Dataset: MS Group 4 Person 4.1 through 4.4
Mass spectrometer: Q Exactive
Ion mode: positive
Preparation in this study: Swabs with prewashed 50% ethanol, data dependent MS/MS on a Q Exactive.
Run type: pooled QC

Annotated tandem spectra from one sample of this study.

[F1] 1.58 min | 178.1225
- ++++ [above 60% of base peak]: 178.123 [precursor]
- +++ [25-60%]: 119.049 [C8H7O+ (loss of C3H9N)]
- ++ [5-25%]: 91.056
- + [below 5%]: 155.977,174.985,147.046,120.054,172.955,88.023,113.965,131.975
Annotation: The ion is C11H16NO+.

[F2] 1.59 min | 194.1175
- ++++ [above 60% of base peak]: 194.118 [precursor]
- +++ [25-60%]: 135.044 [C8H7O2+ (loss of C3H9N)]
- ++ [5-25%]: 89.060
- + [below 5%]: 136.048,113.965,107.050 [C7H7O+ (loss of C4H9NO)],170.973,131.974
Annotation: The ion is C11H16NO2+.

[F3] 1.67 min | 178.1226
- ++++ [above 60% of base peak]: 178.123 [precursor]
- +++ [25-60%]: 119.049 [C8H7O+ (loss of C3H9N)]
- ++ [5-25%]: 91.055 [C7H7+ (loss of C4H9NO)],155.975
- + [below 5%]: 174.985,120.054,172.954,147.965,147.046,88.023,128.952,161.061,118.088
Annotation: The ion is C11H16NO+.

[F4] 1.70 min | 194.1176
- ++++ [above 60% of base peak]: 194.118 [precursor]
- +++ [25-60%]: 135.044 [C8H7O2+ (loss of C3H9N)]
- + [below 5%]: 89.060,113.964,136.048,170.973,131.976,107.050 [C7H7O+ (loss of C4H9NO)],172.954,109.959
Annotation: The ion is C11H16NO2+.

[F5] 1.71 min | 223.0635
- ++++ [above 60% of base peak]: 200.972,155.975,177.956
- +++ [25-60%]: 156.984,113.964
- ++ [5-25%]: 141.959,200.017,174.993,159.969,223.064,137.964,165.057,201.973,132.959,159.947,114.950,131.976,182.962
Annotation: No annotation.

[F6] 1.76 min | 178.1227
- ++++ [above 60% of base peak]: 178.123 [precursor]
- +++ [25-60%]: 119.049 [C8H7O+ (loss of C3H9N)]
- ++ [5-25%]: 91.055 [C7H7+ (loss of C4H9NO)],155.977,174.985
- + [below 5%]: 120.054,88.023,147.046,128.953,172.954,146.963
Annotation: The ion is C11H16NO+.

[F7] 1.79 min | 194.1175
- ++++ [above 60% of base peak]: 194.118 [precursor]
- +++ [25-60%]: 135.044 [C8H7O2+ (loss of C3H9N)]
- ++ [5-25%]: 113.964,89.060
- + [below 5%]: 136.048,131.974,170.973,107.049 [C7H7O+ (loss of C4H9NO)],109.959,172.977,171.040,149.963,133.086
Annotation: The ion is C11H16NO2+.

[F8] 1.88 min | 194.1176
- ++++ [above 60% of base peak]: 194.118 [precursor]
- +++ [25-60%]: 135.044 [C8H7O2+ (loss of C3H9N)]
- ++ [5-25%]: 113.964,89.060
- + [below 5%]: 136.047,131.974,170.973,107.049 [C7H7O+ (loss of C4H9NO)],109.959,172.977,149.962,171.037,153.027
Annotation: The ion is C11H16NO2+.

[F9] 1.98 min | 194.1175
- ++++ [above 60% of base peak]: 194.118 [precursor]
- +++ [25-60%]: 135.044 [C8H7O2+ (loss of C3H9N)]
- ++ [5-25%]: 113.964,89.060
- + [below 5%]: 131.974,136.049,107.050 [C7H7O+ (loss of C4H9NO)],170.973,149.962,172.978,109.959,171.038
Annotation: The ion is C11H16NO2+.

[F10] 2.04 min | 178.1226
- ++++ [above 60% of base peak]: 178.122 [precursor]
- +++ [25-60%]: 119.049 [C8H7O+ (loss of C3H9N)]
- ++ [5-25%]: 91.055 [C7H7+ (loss of C4H9NO)],155.975
- + [below 5%]: 174.985,120.053,128.953,121.066 [C8H9O+ (loss of C3H7N)],172.954,113.965,118.087,146.963,88.023
Annotation: The ion is C11H16NO+.

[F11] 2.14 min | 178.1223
- ++++ [above 60% of base peak]: 178.123 [precursor]
- +++ [25-60%]: 119.049 [C8H7O+ (loss of C3H9N)]
- ++ [5-25%]: 91.055 [C7H7+ (loss of C4H9NO)],155.977
- + [below 5%]: 120.054,88.022,174.987,147.046,128.953
Annotation: The ion is C11H16NO+.

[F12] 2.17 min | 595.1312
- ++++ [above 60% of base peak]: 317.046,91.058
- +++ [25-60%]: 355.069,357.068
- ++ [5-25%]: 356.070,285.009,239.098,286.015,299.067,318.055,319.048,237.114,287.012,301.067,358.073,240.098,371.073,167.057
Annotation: Unknown.

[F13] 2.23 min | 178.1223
- ++++ [above 60% of base peak]: 178.123 [precursor]
- +++ [25-60%]: 119.049 [C8H7O+ (loss of C3H9N)]
- ++ [5-25%]: 91.056,155.975
- + [below 5%]: 174.985,120.054,128.952,88.023,146.963,121.066,147.046,172.954,113.965,161.061
Annotation: The ion is C11H16NO+.

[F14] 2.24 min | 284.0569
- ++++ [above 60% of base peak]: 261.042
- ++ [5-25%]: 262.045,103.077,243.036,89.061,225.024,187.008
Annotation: No annotation.

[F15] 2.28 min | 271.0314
- ++++ [above 60% of base peak]: 156.011 [C6H6NO2S+ from *S(=O)(=O)c1ccc(N)cc1]
- +++ [25-60%]: 108.045 [C6H6NO+ (loss of C3H5N3OS2)]
- ++ [5-25%]: 92.050 [C6H6N+ from *c1ccc(N)cc1],271.031 [precursor],157.015
Annotation: C9H10N4O2S2, seen as [M+H]+. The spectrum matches sulfamethizole, c1(NS(=O)(=O)c2ccc(N)cc2)nnc(C)s1 (MSI level 2).

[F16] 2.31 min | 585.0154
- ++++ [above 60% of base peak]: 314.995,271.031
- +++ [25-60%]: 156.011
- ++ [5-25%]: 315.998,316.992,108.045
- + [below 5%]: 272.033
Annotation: Not annotated.

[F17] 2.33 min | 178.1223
- ++++ [above 60% of base peak]: 178.123 [precursor]
- +++ [25-60%]: 119.049 [C8H7O+ (loss of C3H9N)]
- ++ [5-25%]: 91.055 [C7H7+ (loss of C4H9NO)],155.975
- + [below 5%]: 120.053,175.030,174.987,128.952,172.955,88.023
Annotation: The ion is C11H16NO+.

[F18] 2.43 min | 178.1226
- ++++ [above 60% of base peak]: 178.122 [precursor]
- +++ [25-60%]: 119.049 [C8H7O+ (loss of C3H9N)]
- ++ [5-25%]: 91.055 [C7H7+ (loss of C4H9NO)],155.975
- + [below 5%]: 120.054,175.028,128.952,146.964,88.023,147.046,161.097 [C11H13O+ (loss of NH3)]
Annotation: The ion is C11H16NO+.

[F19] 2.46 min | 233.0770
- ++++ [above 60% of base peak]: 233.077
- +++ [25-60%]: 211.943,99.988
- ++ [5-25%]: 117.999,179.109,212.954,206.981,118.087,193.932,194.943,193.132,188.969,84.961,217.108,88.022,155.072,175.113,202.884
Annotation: Unassigned.

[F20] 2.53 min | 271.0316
- ++++ [above 60% of base peak]: 156.011 [C6H6NO2S+ from *S(=O)(=O)c1ccc(N)cc1]
- +++ [25-60%]: 108.045 [C6H6NO+ (loss of C3H5N3OS2)]
- ++ [5-25%]: 92.050 [C6H6N+ from *c1ccc(N)cc1],271.031 [precursor],157.015
Annotation: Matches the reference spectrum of sulfamethizole. Formula C9H10N4O2S2, ion [M+H]+, structure Cc1nnc(NS(=O)(=O)c2ccc(N)cc2)s1.

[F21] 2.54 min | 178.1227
- ++++ [above 60% of base peak]: 178.123 [precursor]
- +++ [25-60%]: 119.049 [C8H7O+ (loss of C3H9N)]
- ++ [5-25%]: 91.055 [C7H7+ (loss of C4H9NO)],155.975
- + [below 5%]: 120.053,128.953,175.031,146.963,88.023,147.045
Annotation: The ion is C11H16NO+.

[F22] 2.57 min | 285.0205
- ++++ [above 60% of base peak]: 156.011 [C6H6NO2S+ (loss of C4H4ClN3)]
- +++ [25-60%]: 108.045 [C6H6NO+ (loss of C4H4ClN3OS)]
- ++ [5-25%]: 92.050 [C6H6N+ (loss of C4H4ClN3O2S)],285.020 [precursor],157.015
Annotation: [M+H]+, C10H9ClN4O2S, Nc1ccc(S(=O)(=O)Nc2ccc(Cl)nn2)cc1, Sulfachloropyridazine [level 2] Alternative with the same formula: Sulfaclozine (Nc1ccc(S(=O)(=O)Nc2cncc(Cl)n2)cc1).

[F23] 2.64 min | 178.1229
- ++++ [above 60% of base peak]: 178.122 [precursor]
- +++ [25-60%]: 119.049 [C8H7O+ (loss of C3H9N)]
- ++ [5-25%]: 91.056,155.977
- + [below 5%]: 175.028,120.053,146.963,174.987,88.023,128.953,121.067
Annotation: The ion is C11H16NO+.

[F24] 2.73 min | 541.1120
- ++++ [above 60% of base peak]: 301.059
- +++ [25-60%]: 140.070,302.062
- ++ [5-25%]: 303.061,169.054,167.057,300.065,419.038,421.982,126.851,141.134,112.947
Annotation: No confident match or formula.

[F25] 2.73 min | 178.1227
- ++++ [above 60% of base peak]: 178.123 [precursor]
- +++ [25-60%]: 119.049 [C8H7O+ (loss of C3H9N)]
- ++ [5-25%]: 91.055 [C7H7+ (loss of C4H9NO)],175.030,155.974
- + [below 5%]: 120.053,146.963,128.952,121.066,88.023,147.045,97.992,118.087
Annotation: The ion is C11H16NO+.

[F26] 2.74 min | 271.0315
- ++++ [above 60% of base peak]: 156.011 [C6H6NO2S+ from *S(=O)(=O)c1ccc(N)cc1]
- +++ [25-60%]: 108.045 [C6H6NO+ (loss of C3H5N3OS2)]
- ++ [5-25%]: 92.050 [C6H6N+ from *c1ccc(N)cc1],271.031 [precursor],157.015,192.911,248.904,266.914,90.056
- + [below 5%]: 84.961,220.908
Annotation: Best structure, with high confidence: sulfamethizole, Cc1nnc(NS(=O)(=O)c2ccc(N)cc2)s1 (C9H10N4O2S2, [M+H]+).
Chance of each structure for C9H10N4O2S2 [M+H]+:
- sulfamethizole, Cc1nnc(NS(=O)(=O)c2ccc(N)cc2)s1: 0.91
- not listed: 0.09

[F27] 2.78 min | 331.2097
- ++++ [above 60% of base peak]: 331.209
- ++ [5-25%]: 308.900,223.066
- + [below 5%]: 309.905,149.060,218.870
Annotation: No annotation.

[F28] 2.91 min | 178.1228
- ++++ [above 60% of base peak]: 178.123 [precursor]
- +++ [25-60%]: 119.049 [C8H7O+ (loss of C3H9N)]
- ++ [5-25%]: 91.055 [C7H7+ (loss of C4H9NO)],155.977
- + [below 5%]: 120.053,88.023,128.951,146.963,121.066,133.103,147.046,116.973
Annotation: The ion is C11H16NO+.

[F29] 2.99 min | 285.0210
- ++++ [above 60% of base peak]: 156.011 [C6H6NO2S+ (loss of C4H4ClN3)]
- +++ [25-60%]: 108.045 [C6H6NO+ (loss of C4H4ClN3OS)]
- ++ [5-25%]: 92.051,285.020 [precursor],157.016
- + [below 5%]: 261.045,158.009
Annotation: Sulfachloropyridazine, C10H9ClN4O2S, [M+H]+, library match (level 2). SMILES Nc1ccc(S(=O)(=O)Nc2ccc(Cl)nn2)cc1 Could also be Sulfaclozine (Nc1ccc(S(=O)(=O)Nc2cncc(Cl)n2)cc1).
